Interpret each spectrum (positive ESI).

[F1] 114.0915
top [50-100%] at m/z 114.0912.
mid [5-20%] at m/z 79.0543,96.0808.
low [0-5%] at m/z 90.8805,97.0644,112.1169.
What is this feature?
Ion formula C6H12NO+; adduct and structure open. tR 4.4 min.
Fragment ions: 114.0912: C6H12NO+ (precursor); 97.0644: C6H9O+ (NH3 lost); 96.0808: C6H10N+ (H2O lost); 79.0543: C6H7+ (H2O + NH3 lost)

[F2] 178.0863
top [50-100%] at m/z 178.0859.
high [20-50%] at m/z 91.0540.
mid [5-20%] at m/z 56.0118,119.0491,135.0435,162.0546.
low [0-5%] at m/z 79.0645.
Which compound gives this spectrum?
Ion formula C10H12NO2+; adduct and structure open. tR 4.5 min.
Fragment ions: 178.0859: C10H12NO2+ (precursor); 162.0546: C9H8NO2+ (CH4 lost); 135.0435: C8H7O2+ (C2H5N lost); 119.0491: C8H7O+ (C2H5NO lost); 91.0540: C7H7+ (C3H5NO2 lost)

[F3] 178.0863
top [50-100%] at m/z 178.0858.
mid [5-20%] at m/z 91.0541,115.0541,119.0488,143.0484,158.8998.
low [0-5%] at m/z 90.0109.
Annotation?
Ion formula C10H12NO2+; adduct and structure open. tR 4.6 min.
Fragment ions: 178.0858: C10H12NO2+ (precursor); 143.0484: C10H7O+ (H2O + NH3 lost); 119.0488: C8H7O+ (C2H5NO lost); 115.0541: C9H7+ (CH5NO2 lost); 91.0541: C7H7+ (C3H5NO2 lost)

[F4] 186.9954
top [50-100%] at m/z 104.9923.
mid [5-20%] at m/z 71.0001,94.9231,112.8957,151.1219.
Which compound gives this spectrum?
No confident match or formula. tR 4.6 min.

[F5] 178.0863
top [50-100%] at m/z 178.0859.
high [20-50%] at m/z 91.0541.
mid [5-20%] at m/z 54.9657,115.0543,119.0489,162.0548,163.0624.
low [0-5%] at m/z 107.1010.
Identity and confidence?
Ion formula C10H12NO2+; adduct and structure open. tR 4.7 min.
Fragment ions: 178.0859: C10H12NO2+ (precursor); 163.0624: C9H9NO2+•; 162.0548: C9H8NO2+ (CH4 lost); 119.0489: C8H7O+ (C2H5NO lost); 115.0543: C9H7+ (CH5NO2 lost); 91.0541: C7H7+ (C3H5NO2 lost)

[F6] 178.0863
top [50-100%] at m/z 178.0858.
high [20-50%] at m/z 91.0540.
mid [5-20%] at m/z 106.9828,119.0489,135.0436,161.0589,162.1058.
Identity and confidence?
Ion formula C10H12NO2+; adduct and structure open. tR 4.7 min.
Fragment ions: 178.0858: C10H12NO2+ (precursor); 161.0589: C10H9O2+ (NH3 lost); 135.0436: C8H7O2+ (C2H5N lost); 119.0489: C8H7O+ (C2H5NO lost); 91.0540: C7H7+ (C3H5NO2 lost)

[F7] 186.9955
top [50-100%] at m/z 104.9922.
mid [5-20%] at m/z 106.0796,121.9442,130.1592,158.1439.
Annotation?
No confident match or formula. tR 4.8 min.

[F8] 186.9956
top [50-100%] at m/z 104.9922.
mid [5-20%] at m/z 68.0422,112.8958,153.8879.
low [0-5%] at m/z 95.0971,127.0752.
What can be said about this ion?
No annotation. tR 4.9 min.

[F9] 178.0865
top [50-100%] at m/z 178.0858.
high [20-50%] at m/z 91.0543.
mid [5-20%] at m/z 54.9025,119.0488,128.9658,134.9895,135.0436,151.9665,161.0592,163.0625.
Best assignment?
Ion formula C10H12NO2+; adduct and structure open. tR 4.9 min.
Fragment ions: 178.0858: C10H12NO2+ (precursor); 163.0625: C9H9NO2+•; 161.0592: C10H9O2+ (NH3 lost); 135.0436: C8H7O2+ (C2H5N lost); 119.0488: C8H7O+ (C2H5NO lost); 91.0543: C7H7+ (C3H5NO2 lost)

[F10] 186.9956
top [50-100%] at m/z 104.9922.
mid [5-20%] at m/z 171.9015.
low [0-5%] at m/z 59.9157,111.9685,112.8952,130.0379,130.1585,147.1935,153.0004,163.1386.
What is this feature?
Not annotated. tR 5.0 min.

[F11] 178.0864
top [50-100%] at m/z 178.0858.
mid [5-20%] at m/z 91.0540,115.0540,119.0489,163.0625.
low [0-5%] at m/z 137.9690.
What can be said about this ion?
Ion formula C10H12NO2+; adduct and structure open. tR 5.0 min.
Fragment ions: 178.0858: C10H12NO2+ (precursor); 163.0625: C9H9NO2+•; 119.0489: C8H7O+ (C2H5NO lost); 115.0540: C9H7+ (CH5NO2 lost); 91.0540: C7H7+ (C3H5NO2 lost)
Chance of each structure: N-Acetyldopamine, CC(=O)NCCc1ccc(O)c(O)c1 as [M+H-H2O]+ (0.26); Cc1ccccc1C(=O)CC(N)=O as [M+H]+ (0.11); other (0.63)

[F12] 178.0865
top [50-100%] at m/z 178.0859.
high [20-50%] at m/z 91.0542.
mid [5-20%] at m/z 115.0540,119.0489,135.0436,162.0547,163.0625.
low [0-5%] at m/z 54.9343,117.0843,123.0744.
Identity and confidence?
Ion formula C10H12NO2+; adduct and structure open. tR 5.1 min.
Fragment ions: 178.0859: C10H12NO2+ (precursor); 163.0625: C9H9NO2+•; 162.0547: C9H8NO2+ (CH4 lost); 135.0436: C8H7O2+ (C2H5N lost); 119.0489: C8H7O+ (C2H5NO lost); 115.0540: C9H7+ (CH5NO2 lost); 91.0542: C7H7+ (C3H5NO2 lost)

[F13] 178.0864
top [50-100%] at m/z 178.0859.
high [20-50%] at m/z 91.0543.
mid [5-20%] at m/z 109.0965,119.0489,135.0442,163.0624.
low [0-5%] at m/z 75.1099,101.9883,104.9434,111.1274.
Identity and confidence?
Ion formula C10H12NO2+; adduct and structure open. tR 5.2 min.
Fragment ions: 178.0859: C10H12NO2+ (precursor); 163.0624: C9H9NO2+•; 135.0442: C8H7O2+ (C2H5N lost); 119.0489: C8H7O+ (C2H5NO lost); 91.0543: C7H7+ (C3H5NO2 lost)

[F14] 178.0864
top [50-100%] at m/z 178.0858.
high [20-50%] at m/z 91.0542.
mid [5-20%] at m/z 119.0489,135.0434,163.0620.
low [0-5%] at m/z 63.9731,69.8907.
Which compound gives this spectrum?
Ion formula C10H12NO2+; adduct and structure open. tR 5.3 min.
Fragment ions: 178.0858: C10H12NO2+ (precursor); 163.0620: C9H9NO2+•; 135.0434: C8H7O2+ (C2H5N lost); 119.0489: C8H7O+ (C2H5NO lost); 91.0542: C7H7+ (C3H5NO2 lost)

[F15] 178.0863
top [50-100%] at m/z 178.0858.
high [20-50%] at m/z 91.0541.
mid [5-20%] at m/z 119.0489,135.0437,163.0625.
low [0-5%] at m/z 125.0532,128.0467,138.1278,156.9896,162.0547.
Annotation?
Ion formula C10H12NO2+; adduct and structure open. tR 5.4 min.
Fragment ions: 178.0858: C10H12NO2+ (precursor); 163.0625: C9H9NO2+•; 162.0547: C9H8NO2+ (CH4 lost); 135.0437: C8H7O2+ (C2H5N lost); 119.0489: C8H7O+ (C2H5NO lost); 91.0541: C7H7+ (C3H5NO2 lost)

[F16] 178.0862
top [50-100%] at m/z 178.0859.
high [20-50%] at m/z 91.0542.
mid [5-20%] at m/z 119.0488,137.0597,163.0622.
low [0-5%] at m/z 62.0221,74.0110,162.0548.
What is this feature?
Ion formula C10H12NO2+; adduct and structure open. tR 5.4 min.
Fragment ions: 178.0859: C10H12NO2+ (precursor); 163.0622: C9H9NO2+•; 162.0548: C9H8NO2+ (CH4 lost); 137.0597: C8H9O2+ (C2H3N lost); 119.0488: C8H7O+ (C2H5NO lost); 91.0542: C7H7+ (C3H5NO2 lost)

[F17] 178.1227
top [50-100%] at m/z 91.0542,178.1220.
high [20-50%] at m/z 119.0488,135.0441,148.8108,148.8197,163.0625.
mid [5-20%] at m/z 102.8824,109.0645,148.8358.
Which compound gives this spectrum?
Ion formula C11H16NO+; adduct and structure open. tR 5.5 min.
Fragment ions: 178.1220: C11H16NO+ (precursor); 119.0488: C8H7O+ (C3H9N lost); 109.0645: C7H9O+ (C4H7N lost); 91.0542: C7H7+ (C4H9NO lost)

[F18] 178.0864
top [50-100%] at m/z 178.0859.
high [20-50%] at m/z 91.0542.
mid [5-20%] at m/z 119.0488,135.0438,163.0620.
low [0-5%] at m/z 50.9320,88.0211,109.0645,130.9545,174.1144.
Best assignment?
Ion formula C10H12NO2+; adduct and structure open. tR 5.5 min.
Fragment ions: 178.0859: C10H12NO2+ (precursor); 163.0620: C9H9NO2+•; 135.0438: C8H7O2+ (C2H5N lost); 119.0488: C8H7O+ (C2H5NO lost); 109.0645: C7H9O+ (C3H3NO lost); 91.0542: C7H7+ (C3H5NO2 lost)

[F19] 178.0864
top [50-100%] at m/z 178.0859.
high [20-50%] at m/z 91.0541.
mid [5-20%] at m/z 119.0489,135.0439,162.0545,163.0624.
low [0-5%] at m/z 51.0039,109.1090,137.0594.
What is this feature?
Ion formula C10H12NO2+; adduct and structure open. tR 5.6 min.
Fragment ions: 178.0859: C10H12NO2+ (precursor); 163.0624: C9H9NO2+•; 162.0545: C9H8NO2+ (CH4 lost); 137.0594: C8H9O2+ (C2H3N lost); 135.0439: C8H7O2+ (C2H5N lost); 119.0489: C8H7O+ (C2H5NO lost); 91.0541: C7H7+ (C3H5NO2 lost)

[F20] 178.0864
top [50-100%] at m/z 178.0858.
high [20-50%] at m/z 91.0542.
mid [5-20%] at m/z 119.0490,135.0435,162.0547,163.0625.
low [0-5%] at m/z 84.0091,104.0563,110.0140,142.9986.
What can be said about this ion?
Ion formula C10H12NO2+; adduct and structure open. tR 5.7 min.
Fragment ions: 178.0858: C10H12NO2+ (precursor); 163.0625: C9H9NO2+•; 162.0547: C9H8NO2+ (CH4 lost); 135.0435: C8H7O2+ (C2H5N lost); 119.0490: C8H7O+ (C2H5NO lost); 91.0542: C7H7+ (C3H5NO2 lost)

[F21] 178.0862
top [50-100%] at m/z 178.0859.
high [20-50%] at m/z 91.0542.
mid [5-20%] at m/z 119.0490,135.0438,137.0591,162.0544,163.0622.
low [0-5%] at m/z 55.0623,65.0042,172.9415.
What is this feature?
Ion formula C10H12NO2+; adduct and structure open. tR 5.8 min.
Fragment ions: 178.0859: C10H12NO2+ (precursor); 163.0622: C9H9NO2+•; 162.0544: C9H8NO2+ (CH4 lost); 137.0591: C8H9O2+ (C2H3N lost); 135.0438: C8H7O2+ (C2H5N lost); 119.0490: C8H7O+ (C2H5NO lost); 91.0542: C7H7+ (C3H5NO2 lost)

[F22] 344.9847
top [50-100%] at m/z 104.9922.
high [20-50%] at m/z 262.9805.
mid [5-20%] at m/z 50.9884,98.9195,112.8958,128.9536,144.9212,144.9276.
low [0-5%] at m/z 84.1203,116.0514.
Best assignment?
No annotation. tR 5.9 min.

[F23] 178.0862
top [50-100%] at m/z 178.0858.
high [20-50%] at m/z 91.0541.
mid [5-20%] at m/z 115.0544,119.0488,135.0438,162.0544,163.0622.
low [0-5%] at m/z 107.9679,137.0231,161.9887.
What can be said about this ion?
Ion formula C10H12NO2+; adduct and structure open. tR 5.9 min.
Fragment ions: 178.0858: C10H12NO2+ (precursor); 163.0622: C9H9NO2+•; 162.0544: C9H8NO2+ (CH4 lost); 135.0438: C8H7O2+ (C2H5N lost); 119.0488: C8H7O+ (C2H5NO lost); 115.0544: C9H7+ (CH5NO2 lost); 91.0541: C7H7+ (C3H5NO2 lost)

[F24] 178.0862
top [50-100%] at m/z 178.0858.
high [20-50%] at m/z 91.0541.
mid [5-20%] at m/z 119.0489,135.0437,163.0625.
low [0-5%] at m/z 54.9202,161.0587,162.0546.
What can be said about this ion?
Ion formula C10H12NO2+; adduct and structure open. tR 6.0 min.
Fragment ions: 178.0858: C10H12NO2+ (precursor); 163.0625: C9H9NO2+•; 162.0546: C9H8NO2+ (CH4 lost); 135.0437: C8H7O2+ (C2H5N lost); 119.0489: C8H7O+ (C2H5NO lost); 91.0541: C7H7+ (C3H5NO2 lost)

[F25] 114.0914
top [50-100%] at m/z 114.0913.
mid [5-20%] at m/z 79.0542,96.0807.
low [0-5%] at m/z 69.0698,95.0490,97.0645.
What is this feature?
Ion formula C6H12NO+; adduct and structure open. tR 6.1 min.
Fragment ions: 114.0913: C6H12NO+ (precursor); 97.0645: C6H9O+ (NH3 lost); 96.0807: C6H10N+ (H2O lost); 79.0542: C6H7+ (H2O + NH3 lost); 69.0698: C5H9+ (CH3NO lost)

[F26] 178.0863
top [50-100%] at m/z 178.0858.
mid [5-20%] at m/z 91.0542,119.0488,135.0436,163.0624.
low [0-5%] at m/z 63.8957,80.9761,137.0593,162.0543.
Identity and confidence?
Ion formula C10H12NO2+; adduct and structure open. tR 6.1 min.
Fragment ions: 178.0858: C10H12NO2+ (precursor); 163.0624: C9H9NO2+•; 162.0543: C9H8NO2+ (CH4 lost); 137.0593: C8H9O2+ (C2H3N lost); 135.0436: C8H7O2+ (C2H5N lost); 119.0488: C8H7O+ (C2H5NO lost); 91.0542: C7H7+ (C3H5NO2 lost)

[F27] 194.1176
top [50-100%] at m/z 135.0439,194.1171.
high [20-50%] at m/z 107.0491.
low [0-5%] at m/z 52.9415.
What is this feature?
Ion formula C11H16NO2+; adduct and structure open. tR 6.1 min.
Fragment ions: 194.1171: C11H16NO2+ (precursor); 135.0439: C8H7O2+ (C3H9N lost); 107.0491: C7H7O+ (C4H9NO lost)

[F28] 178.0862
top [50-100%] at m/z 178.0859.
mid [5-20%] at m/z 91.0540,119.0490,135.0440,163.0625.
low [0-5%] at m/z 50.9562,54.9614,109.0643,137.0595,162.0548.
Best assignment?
Ion formula C10H12NO2+; adduct and structure open. tR 6.3 min.
Fragment ions: 178.0859: C10H12NO2+ (precursor); 163.0625: C9H9NO2+•; 162.0548: C9H8NO2+ (CH4 lost); 137.0595: C8H9O2+ (C2H3N lost); 135.0440: C8H7O2+ (C2H5N lost); 119.0490: C8H7O+ (C2H5NO lost); 109.0643: C7H9O+ (C3H3NO lost); 91.0540: C7H7+ (C3H5NO2 lost)

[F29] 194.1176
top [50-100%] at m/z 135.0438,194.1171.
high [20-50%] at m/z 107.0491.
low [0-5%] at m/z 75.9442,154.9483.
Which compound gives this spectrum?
Ion formula C11H16NO2+; adduct and structure open. tR 6.3 min.
Fragment ions: 194.1171: C11H16NO2+ (precursor); 135.0438: C8H7O2+ (C3H9N lost); 107.0491: C7H7O+ (C4H9NO lost)

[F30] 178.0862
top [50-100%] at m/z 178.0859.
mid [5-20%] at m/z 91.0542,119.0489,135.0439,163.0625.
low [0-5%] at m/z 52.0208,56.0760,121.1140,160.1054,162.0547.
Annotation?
Ion formula C10H12NO2+; adduct and structure open. tR 6.4 min.
Fragment ions: 178.0859: C10H12NO2+ (precursor); 163.0625: C9H9NO2+•; 162.0547: C9H8NO2+ (CH4 lost); 135.0439: C8H7O2+ (C2H5N lost); 119.0489: C8H7O+ (C2H5NO lost); 91.0542: C7H7+ (C3H5NO2 lost)

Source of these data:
Acquired on: Thermo Fusion
Method: positive ion mode
Material: metabolite standards
Run type: standard
Study: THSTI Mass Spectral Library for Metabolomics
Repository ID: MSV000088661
